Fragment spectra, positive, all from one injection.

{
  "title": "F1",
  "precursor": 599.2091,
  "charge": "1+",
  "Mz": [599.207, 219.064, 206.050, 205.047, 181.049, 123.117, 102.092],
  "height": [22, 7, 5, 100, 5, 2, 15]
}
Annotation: C29H36NaO12+; most likely C29H36O12 as [M+Na]+. No structure assigned. (p = 0.96). Observed at 176 s.
Peak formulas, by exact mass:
  599.207 precursor
  205.047 C9H10NaO4+
  181.049 C9H9O4+

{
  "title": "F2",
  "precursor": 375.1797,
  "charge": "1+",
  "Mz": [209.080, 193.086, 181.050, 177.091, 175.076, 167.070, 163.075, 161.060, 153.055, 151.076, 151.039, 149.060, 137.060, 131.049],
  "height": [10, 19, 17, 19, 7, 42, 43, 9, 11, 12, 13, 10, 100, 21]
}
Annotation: Composition C21H27O6+; not identified further. (p = 1.00). Observed at 183 s.
Peak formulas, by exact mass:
  209.080 C11H13O4+
  193.086 C11H13O3+
  181.050 C9H9O4+
  177.091 C11H13O2+
  175.076 C11H11O2+
  167.070 C9H11O3+
  163.075 C10H11O2+
  161.060 C10H9O2+
  153.055 C8H9O3+
  151.076 C9H11O2+
  151.039 C8H7O3+
  149.060 C9H9O2+
  137.060 C8H9O2+
  131.049 C9H7O+
Possible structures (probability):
  COc1cc(CC(CO)C(CO)Cc2cc(OC)c(O)c(OC)c2)ccc1O as [M+H-H2O]+: 0.18
  COc1cc(CC2COCC2Cc2cc(OC)c(O)c(OC)c2)ccc1O as [M+H]+ (in silico): 0.04
  none of these: 0.78

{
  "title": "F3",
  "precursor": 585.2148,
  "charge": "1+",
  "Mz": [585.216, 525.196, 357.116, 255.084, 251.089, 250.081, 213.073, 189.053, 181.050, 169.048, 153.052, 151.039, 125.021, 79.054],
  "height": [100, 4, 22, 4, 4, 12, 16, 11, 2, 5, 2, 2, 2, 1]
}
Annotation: C25H38NaO14+; most likely C25H38O14 as [M+Na]+. No structure assigned. (p = 0.96). Observed at 184 s.
Peak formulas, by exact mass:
  585.216 precursor
  357.116 C14H22NaO9+
  255.084 C10H16NaO6+
  251.089 C11H16NaO5+
  250.081 C11H15NaO5+•
  213.073 C8H14NaO5+
  189.053 C9H10NaO3+
  181.050 C9H9O4+
  169.048 C6H10NaO4+
  153.052 C6H10NaO3+
  151.039 C8H7O3+
  125.021 C4H6NaO3+
  79.054 C6H7+
Possible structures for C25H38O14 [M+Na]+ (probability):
  CCOC(=O)CC(C)(O)CC(=O)OCC1OC(Oc2c(OC)cc(CC(O)CO)cc2OC)C(O)C(O)C1O (in silico): 0.18
  none of these: 0.82

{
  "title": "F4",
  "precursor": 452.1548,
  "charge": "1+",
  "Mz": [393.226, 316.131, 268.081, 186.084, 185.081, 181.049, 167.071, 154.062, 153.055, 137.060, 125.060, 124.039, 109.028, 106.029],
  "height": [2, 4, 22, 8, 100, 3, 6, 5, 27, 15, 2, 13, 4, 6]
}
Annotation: Composition C21H26NO10+; not identified further. (p = 0.90). Observed at 187 s.
Peak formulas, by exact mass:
  268.081 C12H14NO6+
  185.081 C9H13O4+
  167.071 C9H11O3+
  153.055 C8H9O3+
  137.060 C8H9O2+
  124.039 C6H6NO2+
  109.028 C6H5O2+
  106.029 C6H4NO+

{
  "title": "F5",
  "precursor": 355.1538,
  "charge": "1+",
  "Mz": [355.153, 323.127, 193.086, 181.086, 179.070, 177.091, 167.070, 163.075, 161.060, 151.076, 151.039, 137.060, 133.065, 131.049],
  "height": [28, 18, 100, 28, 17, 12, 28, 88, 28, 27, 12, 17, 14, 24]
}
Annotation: Composition C21H23O5+; not identified further. (p = 0.98). Observed at 189 s.
Peak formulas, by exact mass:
  355.153 precursor
  323.127 C20H19O4+ (loss of CH4O)
  193.086 C11H13O3+
  181.086 C10H13O3+
  179.070 C10H11O3+
  177.091 C11H13O2+
  167.070 C9H11O3+
  163.075 C10H11O2+
  161.060 C10H9O2+
  151.076 C9H11O2+
  151.039 C8H7O3+
  137.060 C8H9O2+
  133.065 C9H9O+
  131.049 C9H7O+

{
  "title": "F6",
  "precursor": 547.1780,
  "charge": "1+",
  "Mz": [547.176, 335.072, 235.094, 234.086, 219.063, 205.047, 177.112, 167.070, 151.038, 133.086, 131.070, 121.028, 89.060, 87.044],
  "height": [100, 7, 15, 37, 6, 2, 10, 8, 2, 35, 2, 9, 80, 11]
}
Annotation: C25H32NaO12+; most likely C25H32O12 as [M+Na]+. No structure assigned. (p = 0.95). Observed at 190 s.
Peak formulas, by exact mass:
  547.176 precursor
  235.094 C11H16NaO4+
  234.086 C11H15NaO4+•
  219.063 C10H12NaO4+
  177.112 C8H17O4+
  167.070 C9H11O3+
  133.086 C6H13O3+
  121.028 C7H5O2+
  89.060 C4H9O2+
  87.044 C4H7O2+
Possible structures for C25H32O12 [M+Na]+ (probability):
  COc1cc(C(=O)OCC2OC(Oc3c(OC)cc(CCCO)cc3OC)C(O)C(O)C2O)ccc1O (in silico): 0.21
  none of these: 0.79

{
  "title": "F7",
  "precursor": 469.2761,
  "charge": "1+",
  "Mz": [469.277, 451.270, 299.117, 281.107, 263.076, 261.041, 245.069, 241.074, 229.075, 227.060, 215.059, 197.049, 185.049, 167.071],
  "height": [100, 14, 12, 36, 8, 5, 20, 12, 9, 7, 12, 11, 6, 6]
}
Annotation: Unassigned. Observed at 193 s.

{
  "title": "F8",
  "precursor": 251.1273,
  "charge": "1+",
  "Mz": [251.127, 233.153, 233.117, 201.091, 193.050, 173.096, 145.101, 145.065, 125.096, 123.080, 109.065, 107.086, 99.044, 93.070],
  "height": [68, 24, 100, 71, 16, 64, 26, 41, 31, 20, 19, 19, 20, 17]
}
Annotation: Composition C14H19O4+; not identified further. (p = 1.00). Observed at 194 s.
Peak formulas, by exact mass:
  251.127 precursor
  233.117 C14H17O3+ (loss of H2O)
  201.091 C13H13O2+ (loss of CH6O2)
  193.050 C10H9O4+ (loss of C4H10)
  173.096 C12H13O+ (loss of C2H6O3)
  145.101 C11H13+
  145.065 C10H9O+
  125.096 C8H13O+
  123.080 C8H11O+
  109.065 C7H9O+
  107.086 C8H11+
  99.044 C5H7O2+
  93.070 C7H9+

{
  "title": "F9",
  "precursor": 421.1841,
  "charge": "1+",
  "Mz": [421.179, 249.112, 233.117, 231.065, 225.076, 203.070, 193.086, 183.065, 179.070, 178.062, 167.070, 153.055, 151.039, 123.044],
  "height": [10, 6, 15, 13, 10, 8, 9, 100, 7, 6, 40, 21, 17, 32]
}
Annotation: C22H29O8+; most likely C22H28O8 as [M+H]+. No structure assigned. (p = 0.91). Observed at 196 s.
Peak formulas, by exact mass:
  249.112 C14H17O4+
  233.117 C14H17O3+
  231.065 C13H11O4+
  225.076 C11H13O5+
  203.070 C12H11O3+
  193.086 C11H13O3+
  183.065 C9H11O4+
  179.070 C10H11O3+
  167.070 C9H11O3+
  153.055 C8H9O3+
  151.039 C8H7O3+
  123.044 C7H7O2+
Possible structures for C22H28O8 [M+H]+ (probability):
  COc1cc(CC2COCC2Cc2cc(OC)c(O)c(OC)c2O)cc(OC)c1O (in silico): 0.16
  none of these: 0.84

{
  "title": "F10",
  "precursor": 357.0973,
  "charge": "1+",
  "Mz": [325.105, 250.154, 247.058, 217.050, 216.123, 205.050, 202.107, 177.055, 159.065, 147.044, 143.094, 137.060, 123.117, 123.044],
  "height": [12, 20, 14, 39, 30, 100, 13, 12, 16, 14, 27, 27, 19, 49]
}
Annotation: C19H17O7+; most likely C19H16O7 as [M+H]+. No structure assigned. (p = 0.97). Observed at 202 s.
Peak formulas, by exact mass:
  217.050 C12H9O4+
  205.050 C11H9O4+
  177.055 C10H9O3+
  159.065 C7H11O4+
  147.044 C9H7O2+
  137.060 C8H9O2+
  123.044 C7H7O2+

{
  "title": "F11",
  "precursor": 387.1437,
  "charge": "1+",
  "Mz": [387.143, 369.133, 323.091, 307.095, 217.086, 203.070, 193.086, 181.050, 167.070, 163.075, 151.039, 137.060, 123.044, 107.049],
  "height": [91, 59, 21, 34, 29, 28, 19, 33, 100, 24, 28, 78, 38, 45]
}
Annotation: Tentative composition C21H23O7+. (p = 0.89). Observed at 202 s.
Peak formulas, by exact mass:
  387.143 precursor
  369.133 C21H21O6+ (loss of H2O)
  323.091 C19H15O5+ (loss of C2H8O2)
  307.095 C19H15O4+ (loss of C2H8O3)
  217.086 C13H13O3+
  203.070 C12H11O3+
  193.086 C11H13O3+
  181.050 C9H9O4+
  167.070 C9H11O3+
  163.075 C10H11O2+
  151.039 C8H7O3+
  137.060 C8H9O2+
  123.044 C7H7O2+
  107.049 C7H7O+

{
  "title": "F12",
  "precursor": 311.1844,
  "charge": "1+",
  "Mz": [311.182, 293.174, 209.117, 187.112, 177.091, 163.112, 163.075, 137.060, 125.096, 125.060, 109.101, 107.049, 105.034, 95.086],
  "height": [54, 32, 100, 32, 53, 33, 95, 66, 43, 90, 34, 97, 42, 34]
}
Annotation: Tentative composition C17H27O5+. (p = 0.63). Observed at 202 s.
Peak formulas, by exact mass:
  311.182 precursor
  293.174 C17H25O4+ (loss of H2O)
  209.117 C12H17O3+
  177.091 C11H13O2+
  163.112 C11H15O+
  163.075 C10H11O2+
  137.060 C8H9O2+
  125.096 C8H13O+
  125.060 C7H9O2+
  109.101 C8H13+
  107.049 C7H7O+
  105.034 C7H5O+
  95.086 C7H11+

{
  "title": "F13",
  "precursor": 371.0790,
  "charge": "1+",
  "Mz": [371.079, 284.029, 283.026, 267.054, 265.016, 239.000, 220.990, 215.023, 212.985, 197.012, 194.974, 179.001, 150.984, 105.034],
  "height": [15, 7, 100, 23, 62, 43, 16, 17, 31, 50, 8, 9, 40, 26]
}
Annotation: Precursor ion composition C16H19O8S+; no structure assigned. Observed at 206 s.
Peak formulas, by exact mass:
  371.079 precursor
  283.026 C12H11O6S+ (loss of C4H8O2)
  267.054 C9H15O7S+
  265.016 C12H9O5S+
  239.000 C10H7O5S+
  215.023 C5H11O7S+
  212.985 C8H5O5S+
  197.012 C5H9O6S+
  179.001 C5H7O5S+
  105.034 C7H5O+

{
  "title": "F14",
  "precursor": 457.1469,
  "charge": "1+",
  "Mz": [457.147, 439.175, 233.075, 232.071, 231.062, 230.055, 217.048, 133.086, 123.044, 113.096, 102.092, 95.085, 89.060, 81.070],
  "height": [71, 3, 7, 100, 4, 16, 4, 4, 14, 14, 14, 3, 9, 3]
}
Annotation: C22H26NaO9+; most likely C22H26O9 as [M+Na]+. No structure assigned. (p = 0.94). Observed at 211 s.
Peak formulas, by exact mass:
  457.147 precursor
  232.071 C11H13NaO4+•
  231.062 C11H12NaO4+
  230.055 C11H11NaO4+•
  217.048 C10H10NaO4+
  133.086 C6H13O3+
  123.044 C7H7O2+
  113.096 C7H13O+
  89.060 C4H9O2+
Possible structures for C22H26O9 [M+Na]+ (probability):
  COc1cc(C(=O)C(CO)Oc2c(OC)cc(C=CCO)cc2OC)cc(OC)c1O (in silico): 0.09
  COc1cc(C(O)C(CO)Oc2c(OC)cc(C=CCO)cc2OC)cc2c1OCO2 (in silico): 0.04
  none of these: 0.87

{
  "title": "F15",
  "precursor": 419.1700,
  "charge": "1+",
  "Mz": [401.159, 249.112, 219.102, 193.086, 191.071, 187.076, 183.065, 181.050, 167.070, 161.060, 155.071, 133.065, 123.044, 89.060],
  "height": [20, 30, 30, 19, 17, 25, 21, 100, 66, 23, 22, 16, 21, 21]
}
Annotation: C22H27O8+; most likely C22H26O8 as [M+H]+. No structure assigned. (p = 0.92). Observed at 213 s.
Peak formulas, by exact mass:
  401.159 C22H25O7+ (loss of H2O)
  249.112 C14H17O4+
  219.102 C13H15O3+
  193.086 C11H13O3+
  191.071 C11H11O3+
  187.076 C12H11O2+
  183.065 C9H11O4+
  181.050 C9H9O4+
  167.070 C9H11O3+
  161.060 C10H9O2+
  155.071 C8H11O3+
  133.065 C9H9O+
  123.044 C7H7O2+
  89.060 C4H9O2+
Possible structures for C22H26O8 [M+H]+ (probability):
  syringaresinol, COc1cc(C2OCC3C(c4cc(OC)c(O)c(OC)c4)OCC23)cc(OC)c1O: 0.11
  COc1cc(C(=O)C2COC(c3cc(OC)c(O)c(OC)c3)C2C)cc(OC)c1O (in silico): 0.05
  none of these: 0.84

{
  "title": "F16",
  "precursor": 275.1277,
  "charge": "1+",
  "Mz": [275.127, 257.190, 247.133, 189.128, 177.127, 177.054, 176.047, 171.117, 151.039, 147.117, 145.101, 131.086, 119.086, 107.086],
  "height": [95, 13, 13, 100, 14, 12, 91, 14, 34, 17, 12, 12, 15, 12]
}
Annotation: Composition C16H19O4+; not identified further. (p = 0.99). Observed at 232 s.
Peak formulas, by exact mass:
  275.127 precursor
  247.133 C15H19O3+ (loss of CO)
  189.128 C13H17O+ (loss of C3H2O3)
  177.127 C12H17O+ (loss of C4H2O3)
  177.054 C10H9O3+ (loss of C6H10O)
  176.047 C10H8O3+•
  171.117 C13H15+
  151.039 C8H7O3+
  147.117 C11H15+
  145.101 C11H13+
  131.086 C10H11+
  119.086 C9H11+
  107.086 C8H11+

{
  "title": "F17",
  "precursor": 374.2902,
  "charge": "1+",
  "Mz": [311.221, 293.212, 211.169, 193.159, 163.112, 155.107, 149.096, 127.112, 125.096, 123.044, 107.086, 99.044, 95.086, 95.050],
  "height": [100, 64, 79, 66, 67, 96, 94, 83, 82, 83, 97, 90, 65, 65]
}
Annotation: Level 4: C20H40NO5+. Observed at 239 s.
Peak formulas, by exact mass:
  311.221 C18H31O4+ (loss of C2H9NO)
  293.212 C18H29O3+ (loss of C2H11NO2)
  211.169 C13H23O2+
  193.159 C13H21O+
  163.112 C11H15O+
  155.107 C9H15O2+
  149.096 C10H13O+
  127.112 C8H15O+
  125.096 C8H13O+
  123.044 C7H7O2+
  107.086 C8H11+
  99.044 C5H7O2+
  95.086 C7H11+
  95.050 C6H7O+

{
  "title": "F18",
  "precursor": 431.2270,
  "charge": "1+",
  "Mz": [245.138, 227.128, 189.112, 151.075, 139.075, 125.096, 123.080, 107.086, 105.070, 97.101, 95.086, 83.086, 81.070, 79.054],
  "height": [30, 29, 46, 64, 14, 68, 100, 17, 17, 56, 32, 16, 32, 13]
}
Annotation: Composition C21H35O9+; not identified further. (p = 0.97). Observed at 240 s.
Peak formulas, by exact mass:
  245.138 C12H21O5+
  227.128 C12H19O4+
  189.112 C9H17O4+
  151.075 C9H11O2+
  139.075 C8H11O2+
  125.096 C8H13O+
  123.080 C8H11O+
  107.086 C8H11+
  105.070 C8H9+
  97.101 C7H13+
  95.086 C7H11+
  83.086 C6H11+
  81.070 C6H9+
  79.054 C6H7+

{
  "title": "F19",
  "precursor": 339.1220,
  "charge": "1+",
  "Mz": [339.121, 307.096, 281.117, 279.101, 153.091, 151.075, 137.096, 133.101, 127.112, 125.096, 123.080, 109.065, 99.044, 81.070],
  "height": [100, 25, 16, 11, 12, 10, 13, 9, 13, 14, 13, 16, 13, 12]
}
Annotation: Tentative composition C20H19O5+. (p = 0.86). Observed at 242 s.
Peak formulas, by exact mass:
  339.121 precursor
  307.096 C19H15O4+ (loss of CH4O)
  281.117 C18H17O3+ (loss of C2H2O2)
  279.101 C18H15O3+ (loss of C2H4O2)
  153.091 C9H13O2+
  151.075 C9H11O2+
  137.096 C9H13O+
  133.101 C10H13+
  125.096 C8H13O+
  123.080 C8H11O+
  109.065 C7H9O+
  99.044 C5H7O2+
  81.070 C6H9+

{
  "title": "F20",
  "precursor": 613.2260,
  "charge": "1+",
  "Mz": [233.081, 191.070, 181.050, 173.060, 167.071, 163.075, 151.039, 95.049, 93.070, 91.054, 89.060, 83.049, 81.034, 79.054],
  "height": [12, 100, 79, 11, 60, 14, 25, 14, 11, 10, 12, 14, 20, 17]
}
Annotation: C32H37O12+; most likely C32H36O12 as [M+H]+. No structure assigned. Class: Furanoid lignans. (p = 0.87). Observed at 255 s.
Peak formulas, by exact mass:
  233.081 C13H13O4+
  191.070 C11H11O3+
  181.050 C9H9O4+
  173.060 C11H9O2+
  167.071 C9H11O3+
  163.075 C10H11O2+
  151.039 C8H7O3+
  95.049 C6H7O+
  93.070 C7H9+
  91.054 C7H7+
  89.060 C4H9O2+
  83.049 C5H7O+
  81.034 C5H5O+
  79.054 C6H7+

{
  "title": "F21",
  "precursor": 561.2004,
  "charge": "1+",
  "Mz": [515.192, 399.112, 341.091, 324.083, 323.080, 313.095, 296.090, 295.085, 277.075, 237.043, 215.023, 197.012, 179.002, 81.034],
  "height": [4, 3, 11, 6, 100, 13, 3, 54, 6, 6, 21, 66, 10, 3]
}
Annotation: No annotation. Observed at 259 s.

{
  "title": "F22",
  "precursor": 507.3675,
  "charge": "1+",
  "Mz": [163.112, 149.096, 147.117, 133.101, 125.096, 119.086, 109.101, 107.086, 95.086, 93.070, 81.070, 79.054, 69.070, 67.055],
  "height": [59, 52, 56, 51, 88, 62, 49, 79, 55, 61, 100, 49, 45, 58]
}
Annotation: Composition C30H51O6+; not identified further. Another ion of the same compound would help confirm this. (p = 0.98). Observed at 263 s.
Peak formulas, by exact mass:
  163.112 C11H15O+
  149.096 C10H13O+
  147.117 C11H15+
  133.101 C10H13+
  125.096 C8H13O+
  119.086 C9H11+
  109.101 C8H13+
  107.086 C8H11+
  95.086 C7H11+
  93.070 C7H9+
  81.070 C6H9+
  79.054 C6H7+
  69.070 C5H9+
  67.055 C5H7+

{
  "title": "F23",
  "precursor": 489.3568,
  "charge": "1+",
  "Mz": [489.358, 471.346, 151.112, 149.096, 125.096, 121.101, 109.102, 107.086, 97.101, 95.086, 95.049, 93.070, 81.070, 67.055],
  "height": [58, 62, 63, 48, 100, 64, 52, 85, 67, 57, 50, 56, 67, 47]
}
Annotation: Composition C30H49O5+; not identified further. (p = 0.99). Observed at 263 s.
Peak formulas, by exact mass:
  489.358 precursor
  471.346 C30H47O4+ (loss of H2O)
  151.112 C10H15O+
  149.096 C10H13O+
  125.096 C8H13O+
  121.101 C9H13+
  109.102 C8H13+
  107.086 C8H11+
  97.101 C7H13+
  95.086 C7H11+
  95.049 C6H7O+
  93.070 C7H9+
  81.070 C6H9+
  67.055 C5H7+

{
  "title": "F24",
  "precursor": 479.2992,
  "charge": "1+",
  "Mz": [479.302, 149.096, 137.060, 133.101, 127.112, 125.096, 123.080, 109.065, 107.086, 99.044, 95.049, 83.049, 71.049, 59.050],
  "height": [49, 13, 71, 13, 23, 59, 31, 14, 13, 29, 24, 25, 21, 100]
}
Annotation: Composition C27H43O7+; not identified further. (p = 0.93). Observed at 268 s.
Peak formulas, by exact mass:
  479.302 precursor
  149.096 C10H13O+
  137.060 C8H9O2+
  133.101 C10H13+
  127.112 C8H15O+
  125.096 C8H13O+
  123.080 C8H11O+
  109.065 C7H9O+
  107.086 C8H11+
  99.044 C5H7O2+
  95.049 C6H7O+
  83.049 C5H7O+
  71.049 C4H7O+
  59.050 C3H7O+

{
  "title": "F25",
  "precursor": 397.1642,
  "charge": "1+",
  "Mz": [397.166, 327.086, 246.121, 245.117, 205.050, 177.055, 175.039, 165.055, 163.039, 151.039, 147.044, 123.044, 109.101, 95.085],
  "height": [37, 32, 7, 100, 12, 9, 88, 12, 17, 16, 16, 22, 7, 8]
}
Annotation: Tentative composition C23H25O6+. (p = 0.68). Observed at 270 s.
Peak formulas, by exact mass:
  397.166 precursor
  327.086 C18H15O6+ (loss of C5H10)
  245.117 C15H17O3+
  205.050 C11H9O4+
  177.055 C10H9O3+
  175.039 C10H7O3+
  165.055 C9H9O3+
  163.039 C9H7O3+
  151.039 C8H7O3+
  147.044 C9H7O2+
  123.044 C7H7O2+
  109.101 C8H13+
  95.085 C7H11+

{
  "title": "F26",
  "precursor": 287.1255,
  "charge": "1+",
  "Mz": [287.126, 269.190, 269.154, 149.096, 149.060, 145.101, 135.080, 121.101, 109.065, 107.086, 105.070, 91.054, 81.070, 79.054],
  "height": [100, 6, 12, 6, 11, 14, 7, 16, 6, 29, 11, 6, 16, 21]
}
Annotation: C15H20NaO4+; most likely C15H20O4 as [M+Na]+. No structure assigned. (p = 0.95). Observed at 270 s.
Peak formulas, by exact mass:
  287.126 precursor
  149.096 C10H13O+
  149.060 C9H9O2+
  145.101 C11H13+
  135.080 C9H11O+
  121.101 C9H13+
  109.065 C7H9O+
  107.086 C8H11+
  105.070 C8H9+
  91.054 C7H7+
  81.070 C6H9+
  79.054 C6H7+

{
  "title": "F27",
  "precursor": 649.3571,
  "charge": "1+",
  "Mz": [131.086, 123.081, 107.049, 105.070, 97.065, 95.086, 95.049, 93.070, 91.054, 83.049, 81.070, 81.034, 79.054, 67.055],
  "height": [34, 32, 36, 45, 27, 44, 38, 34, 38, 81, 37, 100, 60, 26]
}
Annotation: Composition C35H53O11+; not identified further. (p = 0.94). Observed at 276 s.
Peak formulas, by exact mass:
  131.086 C10H11+
  123.081 C8H11O+
  107.049 C7H7O+
  105.070 C8H9+
  97.065 C6H9O+
  95.086 C7H11+
  95.049 C6H7O+
  93.070 C7H9+
  91.054 C7H7+
  83.049 C5H7O+
  81.070 C6H9+
  81.034 C5H5O+
  79.054 C6H7+
  67.055 C5H7+

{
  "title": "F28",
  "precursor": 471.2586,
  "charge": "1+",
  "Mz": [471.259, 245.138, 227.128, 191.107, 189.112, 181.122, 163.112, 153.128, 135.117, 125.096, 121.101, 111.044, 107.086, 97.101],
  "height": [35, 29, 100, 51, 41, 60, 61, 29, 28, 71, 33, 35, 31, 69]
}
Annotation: Composition C24H39O9+; not identified further. (p = 0.96). Observed at 279 s.
Peak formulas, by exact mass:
  471.259 precursor
  245.138 C12H21O5+
  227.128 C12H19O4+
  191.107 C12H15O2+
  189.112 C9H17O4+
  181.122 C11H17O2+
  163.112 C11H15O+
  153.128 C10H17O+
  135.117 C10H15+
  125.096 C8H13O+
  121.101 C9H13+
  111.044 C6H7O2+
  107.086 C8H11+
  97.101 C7H13+

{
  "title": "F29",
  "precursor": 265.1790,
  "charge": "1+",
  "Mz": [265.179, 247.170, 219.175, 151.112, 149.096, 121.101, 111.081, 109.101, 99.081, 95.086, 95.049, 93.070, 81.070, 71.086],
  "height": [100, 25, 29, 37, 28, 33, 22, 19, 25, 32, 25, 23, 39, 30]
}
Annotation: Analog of FA 18:3;O; mass difference -30.0470, -C2H6. Ion C16H25O3+, neutral C16H24O3. The formula is firmer than the structure. Observed at 283 s.
Peak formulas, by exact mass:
  265.179 precursor
  247.170 C16H23O2+ (loss of H2O)
  151.112 C10H15O+
  149.096 C10H13O+
  121.101 C9H13+
  109.101 C8H13+
  99.081 C6H11O+
  95.086 C7H11+
  95.049 C6H7O+
  93.070 C7H9+
  81.070 C6H9+
  71.086 C5H11+

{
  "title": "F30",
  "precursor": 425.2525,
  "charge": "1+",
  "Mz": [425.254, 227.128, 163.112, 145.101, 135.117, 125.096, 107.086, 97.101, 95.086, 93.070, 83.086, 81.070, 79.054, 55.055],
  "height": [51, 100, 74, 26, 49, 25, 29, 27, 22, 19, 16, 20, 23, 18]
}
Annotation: C23H37O7+; most likely C23H36O7 as [M+H]+. No structure assigned. (p = 0.76). Observed at 289 s.
Peak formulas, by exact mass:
  425.254 precursor
  227.128 C12H19O4+
  163.112 C11H15O+
  145.101 C11H13+
  135.117 C10H15+
  125.096 C8H13O+
  107.086 C8H11+
  97.101 C7H13+
  95.086 C7H11+
  93.070 C7H9+
  83.086 C6H11+
  81.070 C6H9+
  79.054 C6H7+
  55.055 C4H7+

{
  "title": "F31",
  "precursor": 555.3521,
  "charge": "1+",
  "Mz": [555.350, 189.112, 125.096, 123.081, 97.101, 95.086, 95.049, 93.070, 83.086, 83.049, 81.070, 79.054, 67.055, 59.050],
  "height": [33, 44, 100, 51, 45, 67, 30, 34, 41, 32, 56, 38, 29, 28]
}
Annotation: Tentative composition C30H51O9+. (p = 0.56). Observed at 290 s.
Peak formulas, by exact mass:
  555.350 precursor
  189.112 C9H17O4+
  125.096 C8H13O+
  123.081 C8H11O+
  97.101 C7H13+
  95.086 C7H11+
  95.049 C6H7O+
  93.070 C7H9+
  83.086 C6H11+
  83.049 C5H7O+
  81.070 C6H9+
  79.054 C6H7+
  67.055 C5H7+
  59.050 C3H7O+

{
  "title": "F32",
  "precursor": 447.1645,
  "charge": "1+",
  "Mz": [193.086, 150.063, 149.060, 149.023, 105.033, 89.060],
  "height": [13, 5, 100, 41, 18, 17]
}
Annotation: Tentative composition C23H27O9+. Class: Benzene and substituted derivatives. (p = 0.90). Observed at 293 s.
Peak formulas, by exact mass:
  193.086 C11H13O3+
  149.060 C9H9O2+
  149.023 C8H5O3+
  105.033 C7H5O+
  89.060 C4H9O2+

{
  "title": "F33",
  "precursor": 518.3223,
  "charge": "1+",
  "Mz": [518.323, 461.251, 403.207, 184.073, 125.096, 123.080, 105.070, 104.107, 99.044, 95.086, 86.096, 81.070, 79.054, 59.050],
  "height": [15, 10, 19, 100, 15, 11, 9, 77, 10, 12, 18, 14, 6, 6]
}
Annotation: LPC 18:3, C26H48NO7P, [M+H]+; lysophosphatidylcholine by its class-specific fragments. Observed at 301 s.
Peak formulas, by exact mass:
  518.323 precursor
  184.073 C5H15NO4P+
  125.096 C8H13O+
  123.080 C8H11O+
  105.070 C8H9+
  104.107 C5H14NO+
  99.044 C5H7O2+
  95.086 C7H11+
  86.096 C5H12N+
  81.070 C6H9+
  79.054 C6H7+
  59.050 C3H7O+

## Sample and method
Mass spectrometer: Q Exactive
Run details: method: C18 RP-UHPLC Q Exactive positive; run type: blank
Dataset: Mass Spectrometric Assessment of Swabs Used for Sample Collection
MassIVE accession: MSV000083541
